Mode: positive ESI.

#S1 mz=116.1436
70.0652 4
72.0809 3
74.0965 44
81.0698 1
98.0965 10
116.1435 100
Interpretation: Ion C7H18N+, likely [M+H]+ of C7H17N; structure open. Class: Organonitrogen compounds. (p = 0.99). RT 9.3 min.
Assigned peaks: 72.0809 C4H10N+; 74.0965 C4H12N+; 116.1435 C7H18N+ (precursor)
Candidates for C7H17N [M+H]+, with the chance of each: N,N-diethylpropan-2-amine, CCN(CC)C(C)C 10%; CCCN(CC)CC 6%; something else 84%

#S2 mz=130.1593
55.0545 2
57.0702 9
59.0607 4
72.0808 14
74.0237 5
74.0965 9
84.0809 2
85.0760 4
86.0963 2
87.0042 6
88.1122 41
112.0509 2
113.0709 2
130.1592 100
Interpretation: Ion formula C8H20N+; adduct and structure open. Class: Organonitrogen compounds. (p = 1.00). RT 9.3 min.
Assigned peaks: 55.0545 C4H7+; 57.0702 C4H9+; 72.0808 C4H10N+; 74.0965 C4H12N+; 86.0963 C5H12N+; 88.1122 C5H14N+; 130.1592 C8H20N+ (precursor)

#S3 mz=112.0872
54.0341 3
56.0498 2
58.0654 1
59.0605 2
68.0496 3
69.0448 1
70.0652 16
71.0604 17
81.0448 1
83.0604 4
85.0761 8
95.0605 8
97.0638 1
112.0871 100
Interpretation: Ion formula C5H10N3+; adduct and structure open. (p = 1.00). RT 9.3 min.
Assigned peaks: 54.0341 C3H4N+; 56.0498 C3H6N+; 58.0654 C3H8N+; 59.0605 C2H7N2+; 68.0496 C4H6N+; 69.0448 C3H5N2+; 70.0652 C4H8N+; 71.0604 C3H7N2+; 81.0448 C4H5N2+; 83.0604 C4H7N2+; 85.0761 C4H9N2+; 95.0605 C5H7N2+; 112.0871 C5H10N3+ (precursor)

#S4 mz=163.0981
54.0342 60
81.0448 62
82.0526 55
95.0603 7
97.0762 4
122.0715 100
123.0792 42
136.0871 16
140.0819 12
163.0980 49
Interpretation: Ion formula C8H11N4+; adduct and structure open. (p = 1.00). RT 9.3 min.
Assigned peaks: 54.0342 C3H4N+; 81.0448 C4H5N2+; 95.0603 C5H7N2+; 97.0762 C5H9N2+; 122.0715 C6H8N3+; 123.0792 C6H9N3+•; 136.0871 C7H10N3+; 163.0980 C8H11N4+ (precursor)

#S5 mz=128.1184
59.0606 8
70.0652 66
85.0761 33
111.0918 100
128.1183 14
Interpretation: Ion C6H14N3+, likely [M+H]+ of C6H13N3; structure open. (p = 0.91). RT 9.4 min.
Assigned peaks: 59.0606 C2H7N2+; 70.0652 C4H8N+; 85.0761 C4H9N2+; 111.0918 C6H11N2+; 128.1183 C6H14N3+ (precursor)
Candidates for C6H13N3 [M+H]+, with the chance of each: 2-(2-methyl-4,5-dihydroimidazol-1-yl)ethanamine, CC1=NCCN1CCN 23%; (2-methyl-1,4,5,6-tetrahydropyrimidin-6-yl)methanamine, CC1=NCCC(CN)N1 6%; 2,6-dimethyl-1,4,5,6-tetrahydropyrimidin-4-amine, CC1=NC(N)CC(C)N1 4%; something else 67%

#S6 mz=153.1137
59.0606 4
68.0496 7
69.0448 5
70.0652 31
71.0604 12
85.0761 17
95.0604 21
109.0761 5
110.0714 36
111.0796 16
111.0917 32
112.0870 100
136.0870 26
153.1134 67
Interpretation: Ion formula C7H13N4+; adduct and structure open. (p = 1.00). RT 9.4 min.
Assigned peaks: 68.0496 C4H6N+; 69.0448 C3H5N2+; 70.0652 C4H8N+; 71.0604 C3H7N2+; 85.0761 C4H9N2+; 95.0604 C5H7N2+; 109.0761 C6H9N2+; 110.0714 C5H8N3+; 111.0917 C6H11N2+; 112.0870 C5H10N3+; 136.0870 C7H10N3+; 153.1134 C7H13N4+ (precursor)

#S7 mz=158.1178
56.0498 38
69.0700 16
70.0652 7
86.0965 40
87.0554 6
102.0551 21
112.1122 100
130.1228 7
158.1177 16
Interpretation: Ion C8H16NO2+, likely [M+H]+ of C8H15NO2; structure open. Class: Carboxylic acids and derivatives. (p = 0.88). RT 9.4 min.
Assigned peaks: 56.0498 C3H6N+; 69.0700 C5H9+; 70.0652 C4H8N+; 86.0965 C5H12N+; 102.0551 C4H8NO2+; 112.1122 C7H14N+; 130.1228 C7H16NO+; 158.1177 C8H16NO2+ (precursor)
Candidates for C8H15NO2 [M+H]+, with the chance of each: 2-(ethenylamino)-4-methylpentanoic acid, C=CNC(CC(C)C)C(=O)O 13%; 2-methyl-4-(2-methylpropyl)-1,3-oxazolidin-5-one, CC(C)CC1NC(C)OC1=O 4%; something else 83%

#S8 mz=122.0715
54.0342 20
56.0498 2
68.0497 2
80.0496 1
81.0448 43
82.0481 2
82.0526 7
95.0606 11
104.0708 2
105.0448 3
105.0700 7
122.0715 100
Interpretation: Ion formula C6H8N3+; adduct and structure open. (p = 1.00). RT 9.4 min.
Assigned peaks: 54.0342 C3H4N+; 56.0498 C3H6N+; 68.0497 C4H6N+; 81.0448 C4H5N2+; 95.0606 C5H7N2+; 105.0448 C6H5N2+; 122.0715 C6H8N3+ (precursor)

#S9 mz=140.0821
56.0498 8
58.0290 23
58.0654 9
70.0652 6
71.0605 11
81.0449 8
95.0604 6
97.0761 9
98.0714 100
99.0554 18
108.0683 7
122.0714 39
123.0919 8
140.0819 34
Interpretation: Ion C6H10N3O+, likely [M+H]+ of C6H9N3O; structure open. (p = 0.85). RT 9.4 min.
Assigned peaks: 56.0498 C3H6N+; 58.0290 C2H4NO+; 58.0654 C3H8N+; 70.0652 C4H8N+; 71.0605 C3H7N2+; 81.0449 C4H5N2+; 95.0604 C5H7N2+; 97.0761 C5H9N2+; 98.0714 C4H8N3+; 99.0554 C4H7N2O+; 122.0714 C6H8N3+; 140.0819 C6H10N3O+ (precursor)

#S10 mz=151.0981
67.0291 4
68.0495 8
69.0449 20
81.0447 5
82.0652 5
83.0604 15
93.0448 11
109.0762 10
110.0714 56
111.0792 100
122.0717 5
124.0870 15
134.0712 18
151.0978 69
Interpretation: Ion formula C7H11N4+; adduct and structure open. (p = 0.99). RT 9.4 min.
Assigned peaks: 67.0291 C3H3N2+; 68.0495 C4H6N+; 69.0449 C3H5N2+; 81.0447 C4H5N2+; 82.0652 C5H8N+; 83.0604 C4H7N2+; 93.0448 C5H5N2+; 109.0762 C6H9N2+; 110.0714 C5H8N3+; 122.0717 C6H8N3+; 124.0870 C6H10N3+; 134.0712 C7H8N3+; 151.0978 C7H11N4+ (precursor)

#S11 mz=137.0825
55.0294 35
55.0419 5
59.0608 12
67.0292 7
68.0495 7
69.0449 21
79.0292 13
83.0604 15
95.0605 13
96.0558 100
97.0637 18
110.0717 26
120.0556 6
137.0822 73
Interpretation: Ion formula C6H9N4+; adduct and structure open. (p = 1.00). RT 9.4 min.
Assigned peaks: 55.0294 C2H3N2+; 59.0608 C2H7N2+; 67.0292 C3H3N2+; 68.0495 C4H6N+; 69.0449 C3H5N2+; 79.0292 C4H3N2+; 83.0604 C4H7N2+; 95.0605 C5H7N2+; 96.0558 C4H6N3+; 110.0717 C5H8N3+; 120.0556 C6H6N3+; 137.0822 C6H9N4+ (precursor)

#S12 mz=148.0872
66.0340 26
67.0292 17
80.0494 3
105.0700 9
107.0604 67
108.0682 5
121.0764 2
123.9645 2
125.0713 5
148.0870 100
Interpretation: Ion formula C8H10N3+; adduct and structure open. (p = 1.00). RT 9.4 min.
Assigned peaks: 66.0340 C4H4N+; 67.0292 C3H3N2+; 80.0494 C5H6N+; 107.0604 C6H7N2+; 148.0870 C8H10N3+ (precursor)

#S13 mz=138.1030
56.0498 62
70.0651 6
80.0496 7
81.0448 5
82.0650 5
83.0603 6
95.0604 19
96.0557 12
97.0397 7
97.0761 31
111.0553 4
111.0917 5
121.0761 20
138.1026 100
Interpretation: Ion formula C7H12N3+; adduct and structure open. (p = 1.00). RT 9.4 min.
Assigned peaks: 56.0498 C3H6N+; 70.0651 C4H8N+; 80.0496 C5H6N+; 81.0448 C4H5N2+; 82.0650 C5H8N+; 83.0603 C4H7N2+; 95.0604 C5H7N2+; 96.0557 C4H6N3+; 97.0761 C5H9N2+; 111.0917 C6H11N2+; 121.0761 C7H9N2+; 138.1026 C7H12N3+ (precursor)

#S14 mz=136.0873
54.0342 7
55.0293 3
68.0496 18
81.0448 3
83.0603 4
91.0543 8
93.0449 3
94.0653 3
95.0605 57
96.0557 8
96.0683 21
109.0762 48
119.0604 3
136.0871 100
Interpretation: Ion formula C7H10N3+; adduct and structure open. (p = 1.00). RT 9.4 min.
Assigned peaks: 54.0342 C3H4N+; 55.0293 C2H3N2+; 68.0496 C4H6N+; 81.0448 C4H5N2+; 83.0603 C4H7N2+; 93.0449 C5H5N2+; 94.0653 C6H8N+; 95.0605 C5H7N2+; 96.0557 C4H6N3+; 109.0762 C6H9N2+; 119.0604 C7H7N2+; 136.0871 C7H10N3+ (precursor)

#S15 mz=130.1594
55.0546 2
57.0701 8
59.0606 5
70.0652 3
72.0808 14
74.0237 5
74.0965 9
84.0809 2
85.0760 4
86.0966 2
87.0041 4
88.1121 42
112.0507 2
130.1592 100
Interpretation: Ion formula C8H20N+; adduct and structure open. Class: Organonitrogen compounds. (p = 1.00). RT 9.4 min.
Assigned peaks: 55.0546 C4H7+; 57.0701 C4H9+; 72.0808 C4H10N+; 74.0965 C4H12N+; 86.0966 C5H12N+; 88.1121 C5H14N+; 130.1592 C8H20N+ (precursor)

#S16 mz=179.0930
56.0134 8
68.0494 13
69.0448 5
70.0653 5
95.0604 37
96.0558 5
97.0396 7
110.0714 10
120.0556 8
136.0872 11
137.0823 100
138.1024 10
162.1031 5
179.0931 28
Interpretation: Ion formula C8H11N4O+; adduct and structure open. (p = 1.00). RT 9.4 min.
Assigned peaks: 56.0134 C2H2NO+; 68.0494 C4H6N+; 69.0448 C3H5N2+; 70.0653 C4H8N+; 95.0604 C5H7N2+; 96.0558 C4H6N3+; 97.0396 C4H5N2O+; 110.0714 C5H8N3+; 120.0556 C6H6N3+; 136.0872 C7H10N3+; 137.0823 C6H9N4+; 179.0931 C8H11N4O+ (precursor)

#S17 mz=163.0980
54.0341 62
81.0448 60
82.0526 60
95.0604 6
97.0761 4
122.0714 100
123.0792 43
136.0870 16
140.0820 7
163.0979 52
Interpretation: Ion formula C8H11N4+; adduct and structure open. (p = 1.00). RT 9.4 min.
Assigned peaks: 54.0341 C3H4N+; 81.0448 C4H5N2+; 95.0604 C5H7N2+; 122.0714 C6H8N3+; 123.0792 C6H9N3+•; 136.0870 C7H10N3+; 163.0979 C8H11N4+ (precursor)

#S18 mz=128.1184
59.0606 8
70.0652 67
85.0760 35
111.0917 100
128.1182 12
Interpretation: Ion formula C6H14N3+; adduct and structure open. (p = 1.00). RT 9.4 min.
Assigned peaks: 59.0606 C2H7N2+; 70.0652 C4H8N+; 85.0760 C4H9N2+; 111.0917 C6H11N2+; 128.1182 C6H14N3+ (precursor)
Candidates for C6H13N3 [M+H]+, with the chance of each: 2-(2-methyl-4,5-dihydroimidazol-1-yl)ethanamine, CC1=NCCN1CCN 10%; something else 90%

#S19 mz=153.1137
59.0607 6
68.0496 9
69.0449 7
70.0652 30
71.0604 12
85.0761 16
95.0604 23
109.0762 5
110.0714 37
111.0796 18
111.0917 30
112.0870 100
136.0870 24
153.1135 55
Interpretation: Ion formula C7H13N4+; adduct and structure open. (p = 1.00). RT 9.4 min.
Assigned peaks: 59.0607 C2H7N2+; 68.0496 C4H6N+; 69.0449 C3H5N2+; 70.0652 C4H8N+; 71.0604 C3H7N2+; 85.0761 C4H9N2+; 95.0604 C5H7N2+; 109.0762 C6H9N2+; 110.0714 C5H8N3+; 111.0917 C6H11N2+; 112.0870 C5H10N3+; 136.0870 C7H10N3+; 153.1135 C7H13N4+ (precursor)

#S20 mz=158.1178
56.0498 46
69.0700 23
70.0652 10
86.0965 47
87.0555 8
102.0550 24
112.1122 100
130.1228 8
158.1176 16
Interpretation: Ion C8H16NO2+, likely [M+H]+ of C8H15NO2; structure open. Class: Carboxylic acids and derivatives. (p = 0.88). RT 9.4 min.
Assigned peaks: 56.0498 C3H6N+; 69.0700 C5H9+; 70.0652 C4H8N+; 86.0965 C5H12N+; 102.0550 C4H8NO2+; 112.1122 C7H14N+; 130.1228 C7H16NO+; 158.1176 C8H16NO2+ (precursor)
Candidates for C8H15NO2 [M+H]+, with the chance of each: 2-(ethenylamino)-4-methylpentanoic acid, C=CNC(CC(C)C)C(=O)O 13%; 2-methyl-4-(2-methylpropyl)-1,3-oxazolidin-5-one, CC(C)CC1NC(C)OC1=O 4%; something else 83%

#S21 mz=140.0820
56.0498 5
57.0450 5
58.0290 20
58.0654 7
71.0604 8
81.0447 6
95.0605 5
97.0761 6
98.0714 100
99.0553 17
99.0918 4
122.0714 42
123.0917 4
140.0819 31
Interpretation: Ion C6H10N3O+, likely [M+H]+ of C6H9N3O; structure open. (p = 0.84). RT 9.4 min.
Assigned peaks: 56.0498 C3H6N+; 57.0450 C2H5N2+; 58.0290 C2H4NO+; 58.0654 C3H8N+; 71.0604 C3H7N2+; 81.0447 C4H5N2+; 95.0605 C5H7N2+; 97.0761 C5H9N2+; 98.0714 C4H8N3+; 99.0553 C4H7N2O+; 122.0714 C6H8N3+; 140.0819 C6H10N3O+ (precursor)

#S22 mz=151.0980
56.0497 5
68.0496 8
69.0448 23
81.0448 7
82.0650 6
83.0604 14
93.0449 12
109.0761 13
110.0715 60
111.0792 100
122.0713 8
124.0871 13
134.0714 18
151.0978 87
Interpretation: Ion formula C7H11N4+; adduct and structure open. (p = 0.99). RT 9.4 min.
Assigned peaks: 56.0497 C3H6N+; 68.0496 C4H6N+; 69.0448 C3H5N2+; 81.0448 C4H5N2+; 82.0650 C5H8N+; 83.0604 C4H7N2+; 93.0449 C5H5N2+; 109.0761 C6H9N2+; 110.0715 C5H8N3+; 122.0713 C6H8N3+; 124.0871 C6H10N3+; 134.0714 C7H8N3+; 151.0978 C7H11N4+ (precursor)

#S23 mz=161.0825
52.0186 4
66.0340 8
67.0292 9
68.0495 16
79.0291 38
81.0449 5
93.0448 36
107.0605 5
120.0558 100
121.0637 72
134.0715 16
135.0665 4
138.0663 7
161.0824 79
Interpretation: Ion formula C8H9N4+; adduct and structure open. (p = 1.00). RT 9.4 min.
Assigned peaks: 66.0340 C4H4N+; 67.0292 C3H3N2+; 68.0495 C4H6N+; 79.0291 C4H3N2+; 81.0449 C4H5N2+; 93.0448 C5H5N2+; 107.0605 C6H7N2+; 120.0558 C6H6N3+; 121.0637 C6H7N3+•; 134.0715 C7H8N3+; 161.0824 C8H9N4+ (precursor)

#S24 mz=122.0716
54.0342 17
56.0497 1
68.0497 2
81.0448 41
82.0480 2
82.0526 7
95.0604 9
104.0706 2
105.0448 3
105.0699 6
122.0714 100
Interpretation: Ion formula C6H8N3+; adduct and structure open. (p = 1.00). RT 9.5 min.
Assigned peaks: 54.0342 C3H4N+; 68.0497 C4H6N+; 81.0448 C4H5N2+; 95.0604 C5H7N2+; 105.0448 C6H5N2+; 122.0714 C6H8N3+ (precursor)

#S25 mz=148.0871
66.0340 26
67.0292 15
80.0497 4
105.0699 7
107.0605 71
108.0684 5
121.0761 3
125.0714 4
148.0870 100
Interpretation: Ion formula C8H10N3+; adduct and structure open. (p = 1.00). RT 9.5 min.
Assigned peaks: 66.0340 C4H4N+; 67.0292 C3H3N2+; 80.0497 C5H6N+; 107.0605 C6H7N2+; 121.0761 C7H9N2+; 148.0870 C8H10N3+ (precursor)

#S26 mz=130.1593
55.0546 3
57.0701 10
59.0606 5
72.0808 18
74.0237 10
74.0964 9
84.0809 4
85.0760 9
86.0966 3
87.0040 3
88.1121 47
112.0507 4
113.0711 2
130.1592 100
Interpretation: Ion formula C8H20N+; adduct and structure open. Class: Organonitrogen compounds. (p = 1.00). RT 9.5 min.
Assigned peaks: 55.0546 C4H7+; 57.0701 C4H9+; 72.0808 C4H10N+; 74.0964 C4H12N+; 86.0966 C5H12N+; 88.1121 C5H14N+; 130.1592 C8H20N+ (precursor)

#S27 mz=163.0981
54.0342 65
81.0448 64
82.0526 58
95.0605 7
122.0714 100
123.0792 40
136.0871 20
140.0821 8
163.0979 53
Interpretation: Ion formula C8H11N4+; adduct and structure open. (p = 1.00). RT 9.5 min.
Assigned peaks: 54.0342 C3H4N+; 81.0448 C4H5N2+; 95.0605 C5H7N2+; 122.0714 C6H8N3+; 123.0792 C6H9N3+•; 136.0871 C7H10N3+; 163.0979 C8H11N4+ (precursor)

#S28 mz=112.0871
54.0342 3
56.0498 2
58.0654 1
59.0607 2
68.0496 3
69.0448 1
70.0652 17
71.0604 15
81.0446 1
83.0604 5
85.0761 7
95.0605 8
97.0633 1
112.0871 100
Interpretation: Ion formula C5H10N3+; adduct and structure open. (p = 1.00). RT 9.5 min.
Assigned peaks: 54.0342 C3H4N+; 56.0498 C3H6N+; 58.0654 C3H8N+; 59.0607 C2H7N2+; 68.0496 C4H6N+; 69.0448 C3H5N2+; 70.0652 C4H8N+; 71.0604 C3H7N2+; 81.0446 C4H5N2+; 83.0604 C4H7N2+; 85.0761 C4H9N2+; 95.0605 C5H7N2+; 112.0871 C5H10N3+ (precursor)

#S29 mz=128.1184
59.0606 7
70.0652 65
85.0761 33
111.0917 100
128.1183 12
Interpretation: Ion formula C6H14N3+; adduct and structure open. (p = 1.00). RT 9.5 min.
Assigned peaks: 59.0606 C2H7N2+; 70.0652 C4H8N+; 85.0761 C4H9N2+; 111.0917 C6H11N2+; 128.1183 C6H14N3+ (precursor)
Candidates for C6H13N3 [M+H]+, with the chance of each: 2-(2-methyl-4,5-dihydroimidazol-1-yl)ethanamine, CC1=NCCN1CCN 10%; something else 90%

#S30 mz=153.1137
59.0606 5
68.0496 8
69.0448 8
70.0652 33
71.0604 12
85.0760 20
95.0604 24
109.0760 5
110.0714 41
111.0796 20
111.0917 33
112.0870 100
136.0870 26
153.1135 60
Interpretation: Ion formula C7H13N4+; adduct and structure open. (p = 1.00). RT 9.5 min.
Assigned peaks: 59.0606 C2H7N2+; 68.0496 C4H6N+; 69.0448 C3H5N2+; 70.0652 C4H8N+; 71.0604 C3H7N2+; 85.0760 C4H9N2+; 95.0604 C5H7N2+; 109.0760 C6H9N2+; 110.0714 C5H8N3+; 111.0917 C6H11N2+; 112.0870 C5H10N3+; 136.0870 C7H10N3+; 153.1135 C7H13N4+ (precursor)

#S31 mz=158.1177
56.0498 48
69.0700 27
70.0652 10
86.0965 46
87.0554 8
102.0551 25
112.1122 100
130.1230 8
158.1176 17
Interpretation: Ion C8H16NO2+, likely [M+H]+ of C8H15NO2; structure open. Class: Carboxylic acids and derivatives. (p = 0.88). RT 9.5 min.
Assigned peaks: 56.0498 C3H6N+; 69.0700 C5H9+; 70.0652 C4H8N+; 86.0965 C5H12N+; 102.0551 C4H8NO2+; 112.1122 C7H14N+; 130.1230 C7H16NO+; 158.1176 C8H16NO2+ (precursor)
Candidates for C8H15NO2 [M+H]+, with the chance of each: 2-(ethenylamino)-4-methylpentanoic acid, C=CNC(CC(C)C)C(=O)O 13%; 2-methyl-4-(2-methylpropyl)-1,3-oxazolidin-5-one, CC(C)CC1NC(C)OC1=O 4%; something else 83%

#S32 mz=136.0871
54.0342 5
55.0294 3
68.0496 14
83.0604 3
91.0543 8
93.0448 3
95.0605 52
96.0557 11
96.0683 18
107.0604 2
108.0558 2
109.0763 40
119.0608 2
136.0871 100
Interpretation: Ion formula C7H10N3+; adduct and structure open. (p = 1.00). RT 9.5 min.
Assigned peaks: 54.0342 C3H4N+; 55.0294 C2H3N2+; 68.0496 C4H6N+; 83.0604 C4H7N2+; 93.0448 C5H5N2+; 95.0605 C5H7N2+; 96.0557 C4H6N3+; 109.0763 C6H9N2+; 119.0608 C7H7N2+; 136.0871 C7H10N3+ (precursor)

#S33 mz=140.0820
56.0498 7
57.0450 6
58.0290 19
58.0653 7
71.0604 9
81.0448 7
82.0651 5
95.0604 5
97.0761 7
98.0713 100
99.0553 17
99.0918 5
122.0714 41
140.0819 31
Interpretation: Ion C6H10N3O+, likely [M+H]+ of C6H9N3O; structure open. (p = 0.85). RT 9.5 min.
Assigned peaks: 56.0498 C3H6N+; 57.0450 C2H5N2+; 58.0290 C2H4NO+; 58.0653 C3H8N+; 71.0604 C3H7N2+; 81.0448 C4H5N2+; 82.0651 C5H8N+; 95.0604 C5H7N2+; 97.0761 C5H9N2+; 98.0713 C4H8N3+; 99.0553 C4H7N2O+; 122.0714 C6H8N3+; 140.0819 C6H10N3O+ (precursor)

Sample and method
Species: Mus musculus
MS platform: Q Exactive
Dataset: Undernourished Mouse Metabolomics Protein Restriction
